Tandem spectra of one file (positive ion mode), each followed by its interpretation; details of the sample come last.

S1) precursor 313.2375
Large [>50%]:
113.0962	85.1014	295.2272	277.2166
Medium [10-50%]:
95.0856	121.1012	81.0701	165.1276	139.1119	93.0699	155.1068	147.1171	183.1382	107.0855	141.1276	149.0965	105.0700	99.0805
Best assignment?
Ion formula C18H33O4+; adduct and structure open. It comes off at 499 s.
Structure candidates for C18H32O4 [M+H]+, most likely first: 10,12-dioxooctadecanoic acid, CCCCCCC(=O)CC(=O)CCCCCCCCC(=O)O (13%); not listed (87%)

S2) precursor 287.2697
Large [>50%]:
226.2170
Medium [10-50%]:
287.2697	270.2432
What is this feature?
Assigned ions: 270.2432 C16H32NO2+, 226.2170 C14H28NO+. Likely formula C16H34N2O2 ([M+H]+, ion C16H35N2O2+). It comes off at 504 s.
Structure candidates for C16H34N2O2 [M+H]+, most likely first: N-[2-(2-hydroxyethylamino)ethyl]dodecanamide, CCCCCCCCCCCC(=O)NCCNCCO (46%); not listed (54%)

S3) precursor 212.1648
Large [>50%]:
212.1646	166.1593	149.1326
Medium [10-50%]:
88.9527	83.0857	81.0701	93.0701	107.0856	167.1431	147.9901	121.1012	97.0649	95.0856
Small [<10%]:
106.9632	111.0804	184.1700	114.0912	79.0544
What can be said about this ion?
Fragments: 166.1593 C11H20N+, 149.1326 C11H17+, 83.0857 C6H11+, 81.0701 C6H9+. Ion formula C12H22NO2+; adduct and structure open. It comes off at 505 s.
Structure candidates, most likely first: azacyclotridecane-2,13-dione, O=C1CCCCCCCCCCC(=O)N1 as [M+H]+ (16%); 12-amino-12-oxododecanoic acid, NC(=O)CCCCCCCCCCC(=O)O as [M+H-H2O]+ (in silico) (9%); not listed (75%)

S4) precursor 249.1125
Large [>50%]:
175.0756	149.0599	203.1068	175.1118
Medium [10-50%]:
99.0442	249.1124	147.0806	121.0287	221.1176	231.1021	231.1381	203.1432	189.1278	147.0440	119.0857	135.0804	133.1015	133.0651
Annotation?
Main product ions: 175.0756 C11H11O2+, 149.0599 C9H9O2+. Ion formula C14H17O4+; adduct and structure open. It comes off at 507 s.

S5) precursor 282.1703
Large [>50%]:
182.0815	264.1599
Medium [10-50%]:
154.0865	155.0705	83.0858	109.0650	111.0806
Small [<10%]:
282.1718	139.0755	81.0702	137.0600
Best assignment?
Fragment formulas: 264.1599 C15H22NO3+, 182.0815 C9H12NO3+, 155.0705 C8H11O3+, 154.0865 C8H12NO2+. Likely formula C15H23NO4 ([M+H]+, ion C15H24NO4+). It comes off at 508 s.

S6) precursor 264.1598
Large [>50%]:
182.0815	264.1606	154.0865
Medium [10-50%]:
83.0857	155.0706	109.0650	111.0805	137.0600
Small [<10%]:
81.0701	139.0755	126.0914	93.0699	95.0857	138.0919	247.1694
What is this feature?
Peaks explained: 182.0815 C9H12NO3+, 154.0865 C8H12NO2+, 83.0857 C6H11+. Ion formula C15H22NO3+; adduct and structure open. May be an in-source fragment of S5. It comes off at 508 s.

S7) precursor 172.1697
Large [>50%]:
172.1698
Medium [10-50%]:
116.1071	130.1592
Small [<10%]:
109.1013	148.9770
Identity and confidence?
Fragment formulas: 130.1592 C8H20N+, 116.1071 C6H14NO+. Likely formula C10H21NO ([M+H]+, ion C10H22NO+). It comes off at 509 s.
Structure candidates for C10H21NO [M+H]+, most likely first: N,N-Dibutylacetamide, CCCCN(CCCC)C(C)=O (17%); not listed (83%)

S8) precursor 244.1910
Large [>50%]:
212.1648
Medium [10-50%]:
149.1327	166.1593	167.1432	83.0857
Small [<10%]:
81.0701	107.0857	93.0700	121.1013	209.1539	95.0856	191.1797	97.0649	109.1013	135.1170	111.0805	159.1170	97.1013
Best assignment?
Fragments: 212.1648 C12H22NO2+, 167.1432 C11H19O+, 166.1593 C11H20N+, 149.1327 C11H17+. Ion formula C13H26NO3+; adduct and structure open. Class: Fatty Acyls. It comes off at 510 s.

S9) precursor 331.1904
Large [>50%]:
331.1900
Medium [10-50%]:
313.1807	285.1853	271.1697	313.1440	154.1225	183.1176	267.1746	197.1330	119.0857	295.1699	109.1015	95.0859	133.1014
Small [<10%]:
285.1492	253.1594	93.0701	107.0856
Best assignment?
Fragment formulas: 313.1807 C20H25O3+, 285.1853 C19H25O2+, 271.1697 C18H23O2+, 183.1176 C14H15+. Ion formula C20H27O4+; adduct and structure open. It comes off at 512 s.

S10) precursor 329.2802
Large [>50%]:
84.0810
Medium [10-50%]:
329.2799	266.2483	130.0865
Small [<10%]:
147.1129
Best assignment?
Fragment formulas: 266.2483 C17H32NO+, 147.1129 C6H15N2O2+, 130.0865 C6H12NO2+, 84.0810 C5H10N+. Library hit: Lauroyl Lysine; C18H36N2O3; [M+H]+; CCCCCCCCCCCC(=O)NCCCCC(N)C(=O)O. Chain isomers are possible. It comes off at 514 s.

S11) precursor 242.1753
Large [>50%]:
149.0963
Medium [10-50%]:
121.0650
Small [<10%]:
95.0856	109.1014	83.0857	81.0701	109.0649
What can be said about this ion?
Assigned ions: 149.0963 C10H13O+, 121.0650 C8H9O+. Ion formula C13H24NO3+; adduct and structure open. It comes off at 515 s.

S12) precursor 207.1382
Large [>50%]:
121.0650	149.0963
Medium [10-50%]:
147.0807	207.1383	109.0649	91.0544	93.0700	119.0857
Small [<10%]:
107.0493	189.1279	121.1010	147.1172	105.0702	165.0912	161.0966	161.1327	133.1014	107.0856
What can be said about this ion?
Fragments: 149.0963 C10H13O+, 147.0807 C10H11O+, 121.0650 C8H9O+, 109.0649 C7H9O+, 93.0700 C7H9+, 91.0544 C7H7+. Ion formula C13H19O2+; adduct and structure open. It comes off at 516 s.

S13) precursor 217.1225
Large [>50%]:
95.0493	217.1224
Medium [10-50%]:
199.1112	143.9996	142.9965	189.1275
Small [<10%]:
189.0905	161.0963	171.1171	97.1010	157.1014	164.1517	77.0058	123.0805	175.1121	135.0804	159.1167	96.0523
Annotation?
Fragment formulas: 199.1112 C14H15O+, 95.0493 C6H7O+. Ion formula C14H17O2+; adduct and structure open. It comes off at 517 s.

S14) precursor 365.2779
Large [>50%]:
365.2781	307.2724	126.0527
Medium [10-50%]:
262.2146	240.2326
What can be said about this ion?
Assigned ions: 307.2724 C17H36N2NaO+, 126.0527 C4H9NNaO2+. Lauramidopropyl betaine, CCCCCCCCCCCC(=O)NCCC[N+](C)(C)CC(=O)[O-] or a close isomer (C19H38N2O3, [M+Na]+). Class: Carboxylic acids and derivatives. It comes off at 517 s.
Structure candidates for C19H38N2O3 [M+Na]+, most likely first: Lauramidopropyl betaine, CCCCCCCCCCCC(=O)NCCC[N+](C)(C)CC(=O)[O-] (94%); not listed (6%)

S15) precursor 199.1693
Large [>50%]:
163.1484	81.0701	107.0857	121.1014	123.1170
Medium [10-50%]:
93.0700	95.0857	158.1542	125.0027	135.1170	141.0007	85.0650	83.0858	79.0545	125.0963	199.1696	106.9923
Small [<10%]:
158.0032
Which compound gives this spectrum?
Ion formula C12H23O2+; adduct and structure open. It comes off at 518 s.

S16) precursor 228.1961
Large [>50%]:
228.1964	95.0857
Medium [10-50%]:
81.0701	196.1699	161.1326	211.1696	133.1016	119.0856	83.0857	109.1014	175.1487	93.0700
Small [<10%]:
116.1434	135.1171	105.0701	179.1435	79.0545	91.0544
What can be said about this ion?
Assigned ions: 196.1699 C12H22NO+, 161.1326 C12H17+, 95.0857 C7H11+, 81.0701 C6H9+. Likely formula C13H25NO2 ([M+H]+, ion C13H26NO2+). It comes off at 521 s.

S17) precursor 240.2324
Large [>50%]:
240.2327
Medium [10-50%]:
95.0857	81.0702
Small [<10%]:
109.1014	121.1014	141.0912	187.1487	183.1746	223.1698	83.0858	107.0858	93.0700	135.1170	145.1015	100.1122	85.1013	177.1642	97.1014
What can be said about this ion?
Assigned ions: 95.0857 C7H11+, 81.0702 C6H9+. Ion formula C15H30NO+; adduct and structure open. It comes off at 522 s.

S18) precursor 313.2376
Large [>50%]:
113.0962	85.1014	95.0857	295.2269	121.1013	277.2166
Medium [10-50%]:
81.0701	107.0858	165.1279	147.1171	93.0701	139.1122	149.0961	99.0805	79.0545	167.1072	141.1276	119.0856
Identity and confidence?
Fragment formulas: 295.2269 C18H31O3+, 113.0962 C7H13O+, 95.0857 C7H11+, 85.1014 C6H13+. Ion formula C18H33O4+; adduct and structure open. It comes off at 526 s.

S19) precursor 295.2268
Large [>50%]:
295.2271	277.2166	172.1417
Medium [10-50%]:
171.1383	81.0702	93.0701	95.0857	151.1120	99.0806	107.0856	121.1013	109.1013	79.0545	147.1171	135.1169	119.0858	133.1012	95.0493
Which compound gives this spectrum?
Assigned ions: 277.2166 C18H29O2+, 171.1383 C10H19O2+, 81.0702 C6H9+. Ion formula C18H31O3+; adduct and structure open. It comes off at 527 s.

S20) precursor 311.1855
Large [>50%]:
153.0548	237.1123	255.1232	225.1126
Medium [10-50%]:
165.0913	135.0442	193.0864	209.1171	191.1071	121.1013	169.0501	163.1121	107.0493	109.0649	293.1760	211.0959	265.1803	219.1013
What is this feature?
Fragments: 255.1232 C13H19O5+, 237.1123 C13H17O4+, 153.0548 C8H9O3+. Ion formula C17H27O5+; adduct and structure open. It comes off at 528 s.

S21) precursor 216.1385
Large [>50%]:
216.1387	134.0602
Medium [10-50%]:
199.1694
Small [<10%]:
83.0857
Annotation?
Peaks explained: 134.0602 C8H8NO+, 83.0857 C6H11+. Likely formula C14H17NO ([M+H]+, ion C14H18NO+). It comes off at 528 s.
Structure candidates for C14H17NO [M+H]+, most likely first: 2-cyclohexyl-3H-isoindol-1-one, O=C1c2ccccc2CN1C1CCCCC1 (41%); not listed (59%)

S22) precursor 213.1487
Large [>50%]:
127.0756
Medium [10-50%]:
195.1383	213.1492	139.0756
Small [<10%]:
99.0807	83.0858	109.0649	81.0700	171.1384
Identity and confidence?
Fragment formulas: 195.1383 C12H19O2+, 139.0756 C8H11O2+, 127.0756 C7H11O2+. Ion formula C12H21O3+; adduct and structure open. It comes off at 529 s.

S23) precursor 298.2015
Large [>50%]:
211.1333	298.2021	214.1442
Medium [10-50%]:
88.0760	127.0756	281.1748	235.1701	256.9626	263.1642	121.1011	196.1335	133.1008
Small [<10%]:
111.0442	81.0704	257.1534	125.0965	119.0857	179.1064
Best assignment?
Assigned ions: 214.1442 C11H20NO3+, 211.1333 C12H19O3+. Ion formula C16H28NO4+; adduct and structure open. It comes off at 533 s.

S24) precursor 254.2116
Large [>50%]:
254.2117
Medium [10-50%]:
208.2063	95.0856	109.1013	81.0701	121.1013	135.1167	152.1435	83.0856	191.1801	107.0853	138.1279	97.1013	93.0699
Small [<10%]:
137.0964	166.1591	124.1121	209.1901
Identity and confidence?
Fragment formulas: 208.2063 C14H26N+, 109.1013 C8H13+, 95.0856 C7H11+, 81.0701 C6H9+. Ion formula C15H28NO2+; adduct and structure open. It comes off at 540 s.

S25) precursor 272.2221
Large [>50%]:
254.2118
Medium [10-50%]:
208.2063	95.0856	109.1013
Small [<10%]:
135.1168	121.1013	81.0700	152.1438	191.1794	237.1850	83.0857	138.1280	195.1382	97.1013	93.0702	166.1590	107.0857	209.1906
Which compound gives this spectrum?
Assigned ions: 254.2118 C15H28NO2+, 208.2063 C14H26N+. Likely formula C15H29NO3 ([M+H]+, ion C15H30NO3+). It comes off at 541 s.
Structure candidates for C15H29NO3 [M+H]+, most likely first: 15-amino-15-oxopentadecanoic acid, NC(=O)CCCCCCCCCCCCCC(=O)O (in silico) (16%); not listed (84%)

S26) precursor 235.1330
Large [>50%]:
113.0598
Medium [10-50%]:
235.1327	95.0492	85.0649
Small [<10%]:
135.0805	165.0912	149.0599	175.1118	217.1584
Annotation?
Peaks explained: 135.0805 C9H11O+, 113.0598 C6H9O2+, 95.0492 C6H7O+, 85.0649 C5H9O+. Ion formula C14H19O3+; adduct and structure open. It comes off at 542 s.

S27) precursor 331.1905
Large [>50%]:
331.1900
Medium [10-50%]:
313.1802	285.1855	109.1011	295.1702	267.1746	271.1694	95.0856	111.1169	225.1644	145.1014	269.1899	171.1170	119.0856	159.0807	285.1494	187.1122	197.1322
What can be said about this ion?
Fragment formulas: 313.1802 C20H25O3+, 295.1702 C20H23O2+, 285.1855 C19H25O2+, 109.1011 C8H13+. Ion formula C20H27O4+; adduct and structure open. It comes off at 542 s.

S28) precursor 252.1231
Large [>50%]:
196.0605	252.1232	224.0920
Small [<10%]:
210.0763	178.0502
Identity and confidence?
Peaks explained: 224.0920 C11H14NO4+, 210.0763 C10H12NO4+, 196.0605 C9H10NO4+, 178.0502 C9H8NO3+. Ion formula C13H18NO4+; adduct and structure open. Class: Pyridines and derivatives. It comes off at 545 s.

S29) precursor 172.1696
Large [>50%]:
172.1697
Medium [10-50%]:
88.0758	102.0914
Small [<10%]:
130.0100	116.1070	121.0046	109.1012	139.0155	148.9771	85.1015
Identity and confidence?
Main product ions: 116.1070 C6H14NO+, 109.1012 C8H13+, 102.0914 C5H12NO+, 88.0758 C4H10NO+, 85.1015 C6H13+. Likely formula C10H21NO ([M+H]+, ion C10H22NO+). It comes off at 548 s.
Structure candidates for C10H21NO [M+H]+, most likely first: Decanamide, CCCCCCCCCC(N)=O (20%); not listed (80%)

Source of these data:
Source given for the study: environmental samples
MS platform: Q Exactive
Sample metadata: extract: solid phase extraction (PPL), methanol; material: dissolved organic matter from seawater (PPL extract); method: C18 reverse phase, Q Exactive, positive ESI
Project: Lab ETNP 2017 and 2018
Repository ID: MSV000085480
